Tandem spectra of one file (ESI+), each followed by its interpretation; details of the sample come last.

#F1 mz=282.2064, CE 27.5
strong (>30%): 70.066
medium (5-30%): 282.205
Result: Composition C16H28NO3+; not identified further. Confidence 0.97.
Peak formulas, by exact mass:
- m/z 70.066 C4H8N+
- m/z 282.205 precursor

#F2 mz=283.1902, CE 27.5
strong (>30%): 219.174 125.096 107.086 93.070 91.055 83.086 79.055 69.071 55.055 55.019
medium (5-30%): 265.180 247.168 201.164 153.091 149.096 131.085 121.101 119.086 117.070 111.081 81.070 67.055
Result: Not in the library, but it fragments like 2-(7-hydroxy-6-methyloctyl)-2H-furan-5-one (CC(O)C(C)CCCCCC1C=CC(=O)O1) offset by +56.0262 = +C3H4O. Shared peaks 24, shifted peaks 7. Ion C16H27O4+, neutral C16H26O4. The formula is firmer than the structure.
Peak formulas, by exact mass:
- m/z 55.019 C3H3O+
- m/z 55.055 C4H7+
- m/z 67.055 C5H7+
- m/z 69.071 C5H9+
- m/z 79.055 C6H7+
- m/z 81.070 C6H9+
- m/z 83.086 C6H11+
- m/z 91.055 C7H7+
- m/z 93.070 C7H9+
- m/z 107.086 C8H11+
- m/z 111.081 C7H11O+
- m/z 117.070 C9H9+
- m/z 119.086 C9H11+
- m/z 121.101 C9H13+
- m/z 125.096 C8H13O+
- m/z 131.085 C10H11+
- m/z 149.096 C10H13O+
- m/z 153.091 C9H13O2+
- m/z 219.174 C15H23O+
- m/z 265.180 C16H25O3+

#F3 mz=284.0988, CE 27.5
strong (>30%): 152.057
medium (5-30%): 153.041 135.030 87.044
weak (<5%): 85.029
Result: C10H14N5O5+; most likely C10H13N5O5 as [M+H]+. No structure assigned. Class: Purine nucleosides. Confidence 0.99.
Candidates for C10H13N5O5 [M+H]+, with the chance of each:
- Guanosine, Nc1nc2c(ncn2C2OC(CO)C(O)C2O)c(=O)[nH]1: 0.43
- none of these: 0.57
Peak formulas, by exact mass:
- m/z 85.029 C4H5O2+
- m/z 87.044 C4H7O2+
- m/z 152.057 C5H6N5O+
- m/z 153.041 C5H5N4O2+

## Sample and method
Organism listed for the study: Cycas revoluta
MS platform: Q Exactive
Data set: Reference metabolome of Cycas revoluta, several tissues, redundant spectra removed
